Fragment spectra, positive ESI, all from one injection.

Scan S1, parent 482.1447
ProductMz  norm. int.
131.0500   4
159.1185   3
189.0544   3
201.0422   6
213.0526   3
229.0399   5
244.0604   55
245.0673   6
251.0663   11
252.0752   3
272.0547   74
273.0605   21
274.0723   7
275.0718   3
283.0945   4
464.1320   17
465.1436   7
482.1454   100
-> Fragment formulas: 464.1320 C25H22NO8+, 272.0547 C14H10NO5+, 244.0604 C13H10NO4+. Ion C25H24NO9+, likely [M+H]+ of C25H23NO9; structure open. Confidence 0.93. It comes off at 5.0 min.

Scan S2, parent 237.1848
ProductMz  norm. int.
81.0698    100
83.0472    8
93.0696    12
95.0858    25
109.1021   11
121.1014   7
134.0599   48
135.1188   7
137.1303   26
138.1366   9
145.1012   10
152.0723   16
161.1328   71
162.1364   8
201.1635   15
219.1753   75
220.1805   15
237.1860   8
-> Composition C15H25O2+; not identified further. Another ion of the same compound would help confirm this. Confidence 0.98. It comes off at 5.1 min.

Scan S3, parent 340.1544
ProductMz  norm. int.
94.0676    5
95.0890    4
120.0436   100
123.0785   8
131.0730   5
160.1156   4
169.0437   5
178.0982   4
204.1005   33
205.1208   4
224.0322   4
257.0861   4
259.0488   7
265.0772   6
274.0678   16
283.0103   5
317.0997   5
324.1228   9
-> Fragments: 324.1228 C19H18NO4+, 120.0436 C7H6NO+. Ion C20H22NO4+, likely [M+H]+ of C20H21NO4; structure open. Confidence 0.91. It comes off at 5.1 min.

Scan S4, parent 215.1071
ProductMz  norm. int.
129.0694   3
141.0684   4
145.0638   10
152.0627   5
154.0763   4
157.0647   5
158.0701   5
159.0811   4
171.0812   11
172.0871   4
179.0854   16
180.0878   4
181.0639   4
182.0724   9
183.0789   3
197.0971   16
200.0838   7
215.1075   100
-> Peaks explained: 179.0854 C14H11+, 171.0812 C12H11O+. Composition C14H15O2+; not identified further. Confidence 0.99. It comes off at 5.3 min.

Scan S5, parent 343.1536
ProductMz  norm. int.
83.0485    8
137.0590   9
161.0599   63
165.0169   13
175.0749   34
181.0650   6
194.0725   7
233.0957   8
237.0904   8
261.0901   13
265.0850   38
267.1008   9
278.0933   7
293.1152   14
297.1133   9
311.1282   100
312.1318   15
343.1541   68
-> Peaks explained: 311.1282 C19H19O4+, 161.0599 C10H9O2+. Composition C20H23O5+; not identified further. Confidence 1.00. It comes off at 5.6 min.

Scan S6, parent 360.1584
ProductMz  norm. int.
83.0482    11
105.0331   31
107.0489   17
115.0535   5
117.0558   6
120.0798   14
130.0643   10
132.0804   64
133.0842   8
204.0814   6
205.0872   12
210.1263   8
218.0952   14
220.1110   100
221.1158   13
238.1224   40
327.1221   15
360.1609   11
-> Main product ions: 238.1224 C16H16NO+, 220.1110 C16H14N+, 132.0804 C9H10N+, 105.0331 C7H5O+. Ion C23H22NO3+, likely [M+H]+ of C23H21NO3; structure open. Confidence 0.98. It comes off at 5.6 min.
Possible structures for C23H21NO3 [M+H]+ (probability): (2,3-diphenylmorpholin-2-yl) benzoate, O=C(OC1(c2ccccc2)OCCNC1c1ccccc1)c1ccccc1: 18%; none of these: 82%

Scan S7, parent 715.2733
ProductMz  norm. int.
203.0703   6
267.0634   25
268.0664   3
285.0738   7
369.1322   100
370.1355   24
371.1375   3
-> Assigned ions: 285.0738 C14H14NaO5+, 203.0703 C12H11O3+. Composition C38H44NaO12+; not identified further. Class: Coumarins and derivatives. Confidence 1.00. It comes off at 5.8 min.

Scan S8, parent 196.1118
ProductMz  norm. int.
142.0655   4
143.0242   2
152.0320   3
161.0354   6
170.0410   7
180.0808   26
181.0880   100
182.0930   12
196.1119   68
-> Main product ions: 180.0808 C13H10N+, 142.0655 C10H8N+. Ion C14H14N+, likely [M+H]+ of C14H13N; structure open. Confidence 0.95. It comes off at 5.8 min.

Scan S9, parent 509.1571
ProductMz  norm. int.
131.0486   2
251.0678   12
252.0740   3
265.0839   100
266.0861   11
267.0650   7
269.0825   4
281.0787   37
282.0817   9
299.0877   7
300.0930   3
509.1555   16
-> Assigned ions: 299.0877 C15H16NaO5+, 281.0787 C15H14NaO4+, 267.0650 C16H11O4+, 265.0839 C15H14NaO3+, 251.0678 C14H12NaO3+. Ion C29H26NaO7+, likely [M+Na]+ of C29H26O7; structure open. Class: Coumarins and derivatives. Confidence 0.93. It comes off at 6.1 min.

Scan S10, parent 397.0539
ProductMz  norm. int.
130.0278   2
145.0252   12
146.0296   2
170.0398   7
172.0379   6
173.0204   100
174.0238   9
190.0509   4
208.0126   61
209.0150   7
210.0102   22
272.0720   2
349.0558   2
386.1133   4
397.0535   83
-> Fragments: 208.0126 C8H6ClF3N+, 170.0398 C11H5FN+, 145.0252 C7H4F3+. Formula C16H11ClF6N2O, ion [M+H]+. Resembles Fluopyram (c1c(C(F)(F)F)cnc(CCNC(=O)c2ccccc2C(F)(F)F)c1Cl) but not peak for peak; possibly an isomer. Belongs to Benzenoids > Benzene and substituted derivatives. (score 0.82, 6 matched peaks). It comes off at 6.1 min.

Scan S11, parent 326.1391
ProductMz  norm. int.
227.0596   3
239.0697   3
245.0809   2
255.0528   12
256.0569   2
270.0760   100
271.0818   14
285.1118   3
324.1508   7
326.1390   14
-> Composition C19H20NO4+; not identified further. Confidence 1.00. It comes off at 6.1 min.

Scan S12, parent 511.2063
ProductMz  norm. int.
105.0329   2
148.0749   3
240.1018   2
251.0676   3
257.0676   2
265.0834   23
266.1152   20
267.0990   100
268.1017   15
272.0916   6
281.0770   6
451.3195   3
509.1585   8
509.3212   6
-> Assigned ions: 281.0770 C15H14NaO4+, 267.0990 C15H16NaO3+, 265.0834 C15H14NaO3+. Composition C30H32NaO6+; not identified further. Confidence 0.94. It comes off at 6.3 min.

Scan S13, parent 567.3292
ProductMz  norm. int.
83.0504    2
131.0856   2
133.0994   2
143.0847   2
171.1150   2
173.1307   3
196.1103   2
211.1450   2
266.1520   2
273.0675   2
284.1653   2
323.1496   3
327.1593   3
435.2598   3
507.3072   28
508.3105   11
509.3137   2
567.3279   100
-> Main product ions: 327.1593 C20H23O4+, 323.1496 C17H23O6+, 143.0847 C11H11+, 131.0856 C10H11+. Composition C32H48NaO7+; not identified further. Confidence 0.99. It comes off at 6.6 min.

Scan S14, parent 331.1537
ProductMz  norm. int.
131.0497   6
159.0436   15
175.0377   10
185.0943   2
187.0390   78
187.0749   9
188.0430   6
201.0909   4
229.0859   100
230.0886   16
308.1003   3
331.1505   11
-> Main product ions: 229.0859 C14H13O3+, 187.0390 C11H7O3+, 159.0436 C10H7O2+. Ion C19H23O5+, likely [M+H]+ of C19H22O5; structure open. Class: Coumarins and derivatives. Confidence 0.99. It comes off at 6.7 min.
Possible structures for C19H22O5 [M+H]+ (probability): columbianetin isovalerate, CC(C)CC(=O)OC(C)(C)C1Cc2c(ccc3ccc(=O)oc23)O1: 22%; CCC(C)C(=O)OC(C)(C)C1Cc2c(ccc3ccc(=O)oc23)O1: 8%; none of these: 70%

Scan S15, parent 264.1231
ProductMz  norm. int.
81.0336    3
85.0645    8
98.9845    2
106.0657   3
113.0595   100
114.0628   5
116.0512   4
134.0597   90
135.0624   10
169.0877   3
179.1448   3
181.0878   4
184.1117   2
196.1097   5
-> Main product ions: 134.0597 C8H8NO+, 113.0595 C6H9O2+, 85.0645 C5H9O+. Ion C14H18NO4+, likely [M+H]+ of C14H17NO4; structure open. Class: Benzene and substituted derivatives. Confidence 0.95. It comes off at 6.8 min.

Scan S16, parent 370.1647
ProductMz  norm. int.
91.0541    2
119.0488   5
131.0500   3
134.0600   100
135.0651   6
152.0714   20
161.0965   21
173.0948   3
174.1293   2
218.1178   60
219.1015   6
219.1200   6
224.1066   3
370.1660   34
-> Fragments: 219.1015 C13H15O3+, 218.1178 C13H16NO2+, 161.0965 C11H13O+, 134.0600 C8H8NO+. Composition C21H24NO5+; not identified further. Confidence 0.99. It comes off at 6.8 min.

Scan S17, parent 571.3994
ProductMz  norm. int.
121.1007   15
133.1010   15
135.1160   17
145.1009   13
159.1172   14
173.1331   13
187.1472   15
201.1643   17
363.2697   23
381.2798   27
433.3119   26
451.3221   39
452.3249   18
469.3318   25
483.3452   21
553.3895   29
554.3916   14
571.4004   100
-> Composition C35H55O6+; not identified further. Confidence 0.99. It comes off at 7.1 min.

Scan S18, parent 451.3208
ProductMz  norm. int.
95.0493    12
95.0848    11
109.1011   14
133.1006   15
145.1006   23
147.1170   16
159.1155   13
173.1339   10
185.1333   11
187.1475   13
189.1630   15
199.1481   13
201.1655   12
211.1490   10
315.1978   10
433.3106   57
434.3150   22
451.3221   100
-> Assigned ions: 433.3106 C30H41O2+, 147.1170 C11H15+, 145.1006 C11H13+, 133.1006 C10H13+. Composition C30H43O3+; not identified further. Confidence 1.00. It comes off at 7.2 min.

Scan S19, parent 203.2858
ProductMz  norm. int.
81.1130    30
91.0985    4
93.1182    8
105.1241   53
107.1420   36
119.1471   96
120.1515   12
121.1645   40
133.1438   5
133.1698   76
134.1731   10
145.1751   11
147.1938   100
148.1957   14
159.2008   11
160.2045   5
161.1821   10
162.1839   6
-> Unknown. It comes off at 7.3 min.

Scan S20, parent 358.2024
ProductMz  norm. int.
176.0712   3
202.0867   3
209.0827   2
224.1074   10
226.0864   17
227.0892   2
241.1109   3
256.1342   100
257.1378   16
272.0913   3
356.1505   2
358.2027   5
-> Peaks explained: 256.1342 C16H18NO2+, 226.0864 C14H12NO2+. Composition C21H28NO4+; not identified further. Confidence 0.99. It comes off at 7.4 min.

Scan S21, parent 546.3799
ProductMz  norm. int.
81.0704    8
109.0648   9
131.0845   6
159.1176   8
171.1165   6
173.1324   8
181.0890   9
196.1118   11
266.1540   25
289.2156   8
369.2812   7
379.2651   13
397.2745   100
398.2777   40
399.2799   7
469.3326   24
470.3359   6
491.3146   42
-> Composition C32H52NO6+; not identified further. Confidence 0.97. It comes off at 7.5 min.

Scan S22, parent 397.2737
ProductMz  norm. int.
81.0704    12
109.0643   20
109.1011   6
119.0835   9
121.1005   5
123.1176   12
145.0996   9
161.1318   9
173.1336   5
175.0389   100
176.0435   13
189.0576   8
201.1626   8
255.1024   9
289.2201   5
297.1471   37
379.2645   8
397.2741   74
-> Assigned ions: 297.1471 C19H21O3+, 175.0389 C10H7O3+, 109.0643 C7H9O+, 81.0704 C6H9+. Composition C26H37O3+; not identified further. Confidence 0.97. It comes off at 7.5 min.

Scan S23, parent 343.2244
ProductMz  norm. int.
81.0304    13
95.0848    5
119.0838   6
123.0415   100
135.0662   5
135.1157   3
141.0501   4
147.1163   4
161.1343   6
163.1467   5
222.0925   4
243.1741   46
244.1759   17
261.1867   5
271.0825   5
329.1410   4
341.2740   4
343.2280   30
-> Assigned ions: 243.1741 C17H23O+, 123.0415 C5H8NaO2+, 95.0848 C7H11+, 81.0304 C3H6NaO+. Ion C20H32NaO3+, likely [M+Na]+ of C20H32O3; structure open. Class: Prenol lipids. Confidence 0.93. It comes off at 7.7 min.

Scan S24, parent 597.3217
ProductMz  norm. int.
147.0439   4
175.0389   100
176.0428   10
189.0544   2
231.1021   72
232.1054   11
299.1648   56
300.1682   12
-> Main product ions: 299.1648 C19H23O3+, 231.1021 C14H15O3+, 175.0389 C10H7O3+, 147.0439 C9H7O2+. Composition C38H45O6+; not identified further. Class: Coumarins and derivatives. Confidence 0.96. It comes off at 8.1 min.

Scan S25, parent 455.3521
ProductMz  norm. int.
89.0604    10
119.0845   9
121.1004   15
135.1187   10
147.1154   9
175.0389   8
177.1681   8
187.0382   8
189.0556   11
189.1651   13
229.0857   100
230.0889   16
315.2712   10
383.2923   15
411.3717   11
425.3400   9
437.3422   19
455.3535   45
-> Fragment formulas: 437.3422 C30H45O2+, 383.2923 C26H39O2+, 229.0857 C14H13O3+. Composition C30H47O3+; not identified further. Confidence 0.99. It comes off at 8.2 min.
Possible structures for C30H46O3 [M+H]+ (probability): Abruslactone A, CC12CC(OC1=O)C1(C)CCC3(C)C(=CCC4C5(C)CCC(O)C(C)(C)C5CCC43C)C1C2: 18%; 3-Hydroxy-11-ursen-28,13-olide, CC1CCC23CCC4(C)C5(C)CCC6C(C)(C)C(O)CCC6(C)C5C=CC4(OC2=O)C3C1C: 6%; 3alpha-hydroxyolean-11-en-28,13beta-olide, CC1(C)CCC23CCC4(C)C5(C)CCC6C(C)(C)C(O)CCC6(C)C5C=CC4(OC2=O)C3C1: 6%; none of these: 70%

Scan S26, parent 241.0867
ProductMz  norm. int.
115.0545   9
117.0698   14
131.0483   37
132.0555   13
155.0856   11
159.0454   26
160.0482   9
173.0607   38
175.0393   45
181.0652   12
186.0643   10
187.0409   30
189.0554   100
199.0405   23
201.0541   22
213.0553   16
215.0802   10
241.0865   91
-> Peaks explained: 189.0554 C11H9O3+, 175.0393 C10H7O3+, 131.0483 C9H7O+. Composition C15H13O3+; not identified further. Class: Coumarins and derivatives. Confidence 0.99. It comes off at 8.3 min.

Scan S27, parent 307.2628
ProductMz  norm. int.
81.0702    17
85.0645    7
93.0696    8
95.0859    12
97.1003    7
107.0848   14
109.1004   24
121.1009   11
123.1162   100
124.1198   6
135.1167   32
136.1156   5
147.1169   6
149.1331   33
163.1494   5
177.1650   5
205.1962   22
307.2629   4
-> Peaks explained: 149.1331 C11H17+, 123.1162 C9H15+. Composition C20H35O2+; not identified further. Confidence 1.00. It comes off at 8.3 min.

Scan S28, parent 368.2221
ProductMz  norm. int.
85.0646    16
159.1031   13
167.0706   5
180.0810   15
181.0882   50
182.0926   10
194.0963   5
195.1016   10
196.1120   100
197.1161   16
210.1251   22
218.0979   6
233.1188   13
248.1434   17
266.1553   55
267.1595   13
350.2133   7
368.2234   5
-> Composition C23H30NO3+; not identified further. Confidence 0.99. It comes off at 8.4 min.

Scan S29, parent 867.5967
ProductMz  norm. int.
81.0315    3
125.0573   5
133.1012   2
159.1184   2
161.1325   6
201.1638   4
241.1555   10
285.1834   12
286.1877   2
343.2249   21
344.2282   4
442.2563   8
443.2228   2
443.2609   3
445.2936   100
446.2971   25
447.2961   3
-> Peaks explained: 241.1555 C15H22NaO+, 201.1638 C15H21+, 161.1325 C12H17+, 125.0573 C5H10NaO2+. Composition C50H84NaO10+; not identified further. Class: Prenol lipids. Confidence 0.99. It comes off at 8.5 min.

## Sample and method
Species: Citrus sinensis
MS platform: maXis 4G
Preparation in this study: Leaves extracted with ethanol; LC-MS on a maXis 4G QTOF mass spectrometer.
Material: leaf
Method: maXis 4G LC-MS
Extract: ethanol
Title: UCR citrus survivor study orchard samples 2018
